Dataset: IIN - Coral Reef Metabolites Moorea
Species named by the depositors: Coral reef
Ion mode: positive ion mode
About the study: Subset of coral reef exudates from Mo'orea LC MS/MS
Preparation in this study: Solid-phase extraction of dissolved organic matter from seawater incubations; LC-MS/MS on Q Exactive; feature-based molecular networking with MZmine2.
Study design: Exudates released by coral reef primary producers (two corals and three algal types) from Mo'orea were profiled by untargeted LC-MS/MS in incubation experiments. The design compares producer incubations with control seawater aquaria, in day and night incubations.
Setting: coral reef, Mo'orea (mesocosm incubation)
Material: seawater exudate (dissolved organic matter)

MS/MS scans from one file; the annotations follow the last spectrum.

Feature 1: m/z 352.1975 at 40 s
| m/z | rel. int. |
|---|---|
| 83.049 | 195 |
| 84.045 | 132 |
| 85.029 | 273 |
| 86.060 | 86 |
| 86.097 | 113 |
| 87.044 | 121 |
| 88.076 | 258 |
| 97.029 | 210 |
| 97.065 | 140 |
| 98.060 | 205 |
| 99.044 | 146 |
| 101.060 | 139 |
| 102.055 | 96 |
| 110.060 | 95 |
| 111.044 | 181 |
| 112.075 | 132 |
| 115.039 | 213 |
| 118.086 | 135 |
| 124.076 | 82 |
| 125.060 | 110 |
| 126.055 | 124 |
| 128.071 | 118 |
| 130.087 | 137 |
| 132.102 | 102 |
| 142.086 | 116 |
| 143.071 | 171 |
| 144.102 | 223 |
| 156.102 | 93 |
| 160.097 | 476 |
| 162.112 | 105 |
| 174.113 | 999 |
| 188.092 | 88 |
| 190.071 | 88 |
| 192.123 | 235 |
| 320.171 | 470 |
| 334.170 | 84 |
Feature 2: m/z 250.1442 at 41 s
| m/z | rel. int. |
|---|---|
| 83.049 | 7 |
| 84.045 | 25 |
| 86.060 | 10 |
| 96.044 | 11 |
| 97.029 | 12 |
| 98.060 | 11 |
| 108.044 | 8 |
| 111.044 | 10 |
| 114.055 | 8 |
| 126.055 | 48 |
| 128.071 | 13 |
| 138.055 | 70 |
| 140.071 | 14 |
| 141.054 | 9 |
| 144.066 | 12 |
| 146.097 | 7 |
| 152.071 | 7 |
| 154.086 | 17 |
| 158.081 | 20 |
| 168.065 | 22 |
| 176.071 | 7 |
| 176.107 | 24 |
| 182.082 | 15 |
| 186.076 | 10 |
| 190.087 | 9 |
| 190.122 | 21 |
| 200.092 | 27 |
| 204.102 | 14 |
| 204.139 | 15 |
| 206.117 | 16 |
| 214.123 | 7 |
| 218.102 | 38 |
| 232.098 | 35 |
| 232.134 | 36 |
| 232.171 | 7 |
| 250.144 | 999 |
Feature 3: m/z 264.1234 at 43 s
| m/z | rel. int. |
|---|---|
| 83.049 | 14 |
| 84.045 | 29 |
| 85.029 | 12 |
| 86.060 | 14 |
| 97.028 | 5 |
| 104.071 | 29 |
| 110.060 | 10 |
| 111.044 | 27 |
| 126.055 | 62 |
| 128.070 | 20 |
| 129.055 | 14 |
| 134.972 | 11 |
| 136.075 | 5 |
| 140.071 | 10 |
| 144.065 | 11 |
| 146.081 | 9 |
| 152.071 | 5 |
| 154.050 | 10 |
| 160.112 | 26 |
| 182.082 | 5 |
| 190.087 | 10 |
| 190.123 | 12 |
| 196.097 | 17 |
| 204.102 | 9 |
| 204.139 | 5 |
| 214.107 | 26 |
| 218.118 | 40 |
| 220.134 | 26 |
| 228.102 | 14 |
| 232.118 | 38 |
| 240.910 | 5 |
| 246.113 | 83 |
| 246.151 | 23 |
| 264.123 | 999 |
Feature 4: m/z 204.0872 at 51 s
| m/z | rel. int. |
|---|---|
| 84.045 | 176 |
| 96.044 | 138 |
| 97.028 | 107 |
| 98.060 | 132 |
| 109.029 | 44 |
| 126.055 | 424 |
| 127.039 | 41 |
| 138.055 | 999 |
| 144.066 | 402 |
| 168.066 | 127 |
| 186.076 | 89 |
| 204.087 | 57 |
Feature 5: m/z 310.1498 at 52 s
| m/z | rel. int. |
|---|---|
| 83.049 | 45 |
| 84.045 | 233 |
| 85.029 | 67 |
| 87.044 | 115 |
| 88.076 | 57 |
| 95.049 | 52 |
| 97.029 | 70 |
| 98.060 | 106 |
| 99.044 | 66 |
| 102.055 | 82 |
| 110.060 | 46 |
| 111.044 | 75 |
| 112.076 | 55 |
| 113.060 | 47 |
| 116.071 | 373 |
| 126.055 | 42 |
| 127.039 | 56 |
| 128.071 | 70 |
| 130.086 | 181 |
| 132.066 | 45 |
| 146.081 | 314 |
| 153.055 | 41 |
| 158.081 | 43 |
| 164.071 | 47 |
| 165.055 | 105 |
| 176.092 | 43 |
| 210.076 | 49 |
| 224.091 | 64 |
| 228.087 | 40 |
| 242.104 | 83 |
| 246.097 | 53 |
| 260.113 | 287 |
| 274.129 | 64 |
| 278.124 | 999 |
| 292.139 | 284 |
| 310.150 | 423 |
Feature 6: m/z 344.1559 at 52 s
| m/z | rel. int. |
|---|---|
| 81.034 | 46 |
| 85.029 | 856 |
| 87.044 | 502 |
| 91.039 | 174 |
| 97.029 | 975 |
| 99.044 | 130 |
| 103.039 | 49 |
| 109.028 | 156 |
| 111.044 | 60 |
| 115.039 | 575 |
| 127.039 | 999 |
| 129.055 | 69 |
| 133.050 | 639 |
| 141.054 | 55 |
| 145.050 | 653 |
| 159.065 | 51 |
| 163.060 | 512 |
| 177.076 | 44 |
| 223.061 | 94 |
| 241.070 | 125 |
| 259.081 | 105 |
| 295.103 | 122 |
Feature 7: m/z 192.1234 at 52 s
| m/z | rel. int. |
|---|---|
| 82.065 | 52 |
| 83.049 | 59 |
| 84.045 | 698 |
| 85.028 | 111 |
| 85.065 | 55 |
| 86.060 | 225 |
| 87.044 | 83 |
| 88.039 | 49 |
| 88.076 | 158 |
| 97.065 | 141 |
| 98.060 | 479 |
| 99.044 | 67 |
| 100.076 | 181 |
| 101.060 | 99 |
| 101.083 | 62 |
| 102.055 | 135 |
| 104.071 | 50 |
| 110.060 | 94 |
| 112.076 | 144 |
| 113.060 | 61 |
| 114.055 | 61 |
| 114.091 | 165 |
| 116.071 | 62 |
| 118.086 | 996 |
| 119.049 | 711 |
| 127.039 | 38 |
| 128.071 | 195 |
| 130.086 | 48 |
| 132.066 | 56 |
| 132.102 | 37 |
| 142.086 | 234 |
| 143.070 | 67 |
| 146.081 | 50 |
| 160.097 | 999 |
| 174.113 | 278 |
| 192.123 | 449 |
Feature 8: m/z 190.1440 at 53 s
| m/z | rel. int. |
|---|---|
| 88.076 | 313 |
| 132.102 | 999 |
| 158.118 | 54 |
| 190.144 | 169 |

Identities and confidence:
1 (352.1975): C15H30NO8+; most likely C15H29NO8 as [M+H]+. No structure assigned. Likely class: Organooxygen compounds.
Peak assignments: m/z 83.049 C5H7O+; m/z 84.045 C4H6NO+; m/z 85.029 C4H5O2+; m/z 86.060 C4H8NO+; m/z 86.097 C5H12N+; m/z 87.044 C4H7O2+; m/z 88.076 C4H10NO+; m/z 97.029 C5H5O2+; m/z 97.065 C6H9O+; m/z 98.060 C5H8NO+; m/z 99.044 C5H7O2+; m/z 101.060 C5H9O2+; m/z 102.055 C4H8NO2+; m/z 110.060 C6H8NO+; m/z 111.044 C6H7O2+; m/z 112.075 C6H10NO+; m/z 115.039 C5H7O3+; m/z 118.086 C5H12NO2+; m/z 124.076 C7H10NO+; m/z 125.060 C7H9O2+; m/z 126.055 C6H8NO2+; m/z 128.071 C6H10NO2+; m/z 130.087 C6H12NO2+; m/z 132.102 C6H14NO2+; m/z 142.086 C7H12NO2+; m/z 143.071 C7H11O3+; m/z 144.102 C7H14NO2+; m/z 156.102 C8H14NO2+; m/z 160.097 C7H14NO3+; m/z 162.112 C7H16NO3+; m/z 174.113 C8H16NO3+; m/z 188.092 C8H14NO4+; m/z 190.071 C7H12NO5+; m/z 192.123 C8H18NO4+; m/z 320.171 C14H26NO7+ (loss of CH4O)
2 (250.1442): Ion formula C14H20NO3+; adduct and structure open.
Peak assignments: m/z 83.049 C5H7O+; m/z 84.045 C4H6NO+; m/z 86.060 C4H8NO+; m/z 96.044 C5H6NO+; m/z 97.029 C5H5O2+; m/z 98.060 C5H8NO+; m/z 108.044 C6H6NO+; m/z 111.044 C6H7O2+; m/z 114.055 C5H8NO2+; m/z 126.055 C6H8NO2+; m/z 128.071 C6H10NO2+; m/z 138.055 C7H8NO2+; m/z 140.071 C7H10NO2+; m/z 141.054 C7H9O3+; m/z 144.066 C6H10NO3+; m/z 146.097 C10H12N+; m/z 152.071 C8H10NO2+ (loss of C6H10O); m/z 154.086 C8H12NO2+ (loss of C6H8O); m/z 158.081 C7H12NO3+ (loss of C7H8); m/z 168.065 C8H10NO3+ (loss of C6H10); m/z 176.071 C10H10NO2+ (loss of C4H10O); m/z 176.107 C11H14NO+ (loss of C3H6O2); m/z 182.082 C9H12NO3+ (loss of C5H8); m/z 190.087 C11H12NO2+ (loss of C3H8O); m/z 190.122 C12H16NO+ (loss of C2H4O2); m/z 204.102 C12H14NO2+ (loss of C2H6O); m/z 204.139 C13H18NO+ (loss of CH2O2); m/z 206.117 C12H16NO2+ (loss of C2H4O); m/z 214.123 C14H16NO+ (loss of 2 H2O); m/z 232.134 C14H18NO2+ (loss of H2O); m/z 250.144 precursor
3 (264.1234): Tentative composition C14H18NO4+.
Peak assignments: m/z 83.049 C5H7O+; m/z 84.045 C4H6NO+; m/z 85.029 C4H5O2+; m/z 86.060 C4H8NO+; m/z 97.028 C5H5O2+; m/z 104.071 C4H10NO2+; m/z 110.060 C6H8NO+; m/z 111.044 C6H7O2+; m/z 126.055 C6H8NO2+; m/z 128.070 C6H10NO2+; m/z 129.055 C6H9O3+; m/z 136.075 C8H10NO+; m/z 140.071 C7H10NO2+; m/z 144.065 C6H10NO3+; m/z 146.081 C6H12NO3+; m/z 152.071 C8H10NO2+; m/z 154.050 C7H8NO3+; m/z 160.112 C11H14N+; m/z 182.082 C9H12NO3+ (loss of C5H6O); m/z 190.087 C11H12NO2+ (loss of C3H6O2); m/z 190.123 C12H16NO+ (loss of C2H2O3); m/z 196.097 C10H14NO3+ (loss of C4H4O); m/z 204.102 C12H14NO2+ (loss of C2H4O2); m/z 214.107 C10H16NO4+ (loss of C4H2); m/z 218.118 C13H16NO2+ (loss of CH2O2); m/z 220.134 C13H18NO2+ (loss of CO2); m/z 228.102 C14H14NO2+ (loss of 2 H2O); m/z 246.113 C14H16NO3+ (loss of H2O); m/z 264.123 precursor
4 (204.0872): Ion formula C8H14NO5+; adduct and structure open. Likely class: Organooxygen compounds. May be an in-source fragment.
Peak assignments: m/z 84.045 C4H6NO+; m/z 96.044 C5H6NO+; m/z 97.028 C5H5O2+; m/z 98.060 C5H8NO+; m/z 109.029 C6H5O2+ (loss of C2H9NO3); m/z 126.055 C6H8NO2+ (loss of C2H6O3); m/z 127.039 C6H7O3+ (loss of C2H7NO2); m/z 138.055 C7H8NO2+ (loss of CH6O3); m/z 144.066 C6H10NO3+ (loss of C2H4O2); m/z 168.066 C8H10NO3+ (loss of 2 H2O); m/z 186.076 C8H12NO4+ (loss of H2O); m/z 204.087 precursor
5 (310.1498): Ion formula C12H24NO8+; adduct and structure open. Likely class: Organooxygen compounds.
Peak assignments: m/z 83.049 C5H7O+; m/z 84.045 C4H6NO+; m/z 85.029 C4H5O2+; m/z 87.044 C4H7O2+; m/z 88.076 C4H10NO+; m/z 95.049 C6H7O+; m/z 97.029 C5H5O2+; m/z 98.060 C5H8NO+; m/z 99.044 C5H7O2+; m/z 102.055 C4H8NO2+; m/z 110.060 C6H8NO+; m/z 111.044 C6H7O2+; m/z 112.076 C6H10NO+; m/z 113.060 C6H9O2+; m/z 116.071 C5H10NO2+; m/z 126.055 C6H8NO2+; m/z 127.039 C6H7O3+; m/z 128.071 C6H10NO2+; m/z 130.086 C6H12NO2+; m/z 132.066 C5H10NO3+; m/z 146.081 C6H12NO3+; m/z 153.055 C8H9O3+; m/z 158.081 C7H12NO3+; m/z 164.071 C9H10NO2+; m/z 165.055 C9H9O3+; m/z 176.092 C7H14NO4+; m/z 210.076 C10H12NO4+; m/z 224.091 C11H14NO4+ (loss of CH10O4); m/z 242.104 C11H16NO5+ (loss of CH8O3); m/z 246.097 C10H16NO6+ (loss of C2H8O2); m/z 260.113 C11H18NO6+ (loss of CH6O2); m/z 274.129 C12H20NO6+ (loss of 2 H2O); m/z 278.124 C11H20NO7+ (loss of CH4O); m/z 292.139 C12H22NO7+ (loss of H2O); m/z 310.150 precursor
6 (344.1559): C12H26NO10+; most likely C12H22O10 as [M+NH4]+. No structure assigned. Likely class: Organooxygen compounds. Estimated probability 1.00.
Peak assignments: m/z 81.034 C5H5O+; m/z 85.029 C4H5O2+; m/z 87.044 C4H7O2+; m/z 91.039 C3H7O3+; m/z 97.029 C5H5O2+; m/z 99.044 C5H7O2+; m/z 103.039 C4H7O3+; m/z 109.028 C6H5O2+; m/z 111.044 C6H7O2+; m/z 115.039 C5H7O3+; m/z 127.039 C6H7O3+; m/z 129.055 C6H9O3+; m/z 133.050 C5H9O4+; m/z 141.054 C7H9O3+; m/z 145.050 C6H9O4+; m/z 159.065 C7H11O4+; m/z 163.060 C6H11O5+; m/z 177.076 C7H13O5+; m/z 241.070 C11H13O6+; m/z 259.081 C11H15O7+ (loss of CH11NO3); m/z 295.103 C11H19O9+ (loss of CH7NO)
7 (192.1234): Ion formula C8H18NO4+; adduct and structure open. Likely class: Organooxygen compounds.
Peak assignments: m/z 82.065 C5H8N+; m/z 83.049 C5H7O+; m/z 84.045 C4H6NO+; m/z 85.028 C4H5O2+; m/z 85.065 C5H9O+; m/z 86.060 C4H8NO+; m/z 87.044 C4H7O2+; m/z 88.039 C3H6NO2+; m/z 88.076 C4H10NO+; m/z 97.065 C6H9O+ (loss of C2H9NO3); m/z 98.060 C5H8NO+ (loss of C3H10O3); m/z 99.044 C5H7O2+ (loss of C3H11NO2); m/z 100.076 C5H10NO+ (loss of C3H8O3); m/z 101.060 C5H9O2+ (loss of C3H9NO2); m/z 102.055 C4H8NO2+ (loss of C4H10O2); m/z 104.071 C4H10NO2+ (loss of C4H8O2); m/z 110.060 C6H8NO+ (loss of C2H10O3); m/z 112.076 C6H10NO+ (loss of C2H8O3); m/z 113.060 C6H9O2+ (loss of C2H9NO2); m/z 114.055 C5H8NO2+ (loss of C3H10O2); m/z 114.091 C6H12NO+ (loss of C2H6O3); m/z 116.071 C5H10NO2+ (loss of C3H8O2); m/z 118.086 C5H12NO2+ (loss of C3H6O2); m/z 128.071 C6H10NO2+ (loss of C2H8O2); m/z 130.086 C6H12NO2+ (loss of C2H6O2); m/z 132.066 C5H10NO3+ (loss of C3H8O); m/z 142.086 C7H12NO2+ (loss of CH6O2); m/z 143.070 C7H11O3+ (loss of CH7NO); m/z 146.081 C6H12NO3+ (loss of C2H6O); m/z 160.097 C7H14NO3+ (loss of CH4O); m/z 174.113 C8H16NO3+ (loss of H2O); m/z 192.123 precursor
8 (190.1440): Ion formula C9H20NO3+; adduct and structure open. Likely class: Organooxygen compounds.
Peak assignments: m/z 88.076 C4H10NO+; m/z 132.102 C6H14NO2+ (loss of C3H6O); m/z 158.118 C8H16NO2+ (loss of CH4O); m/z 190.144 precursor
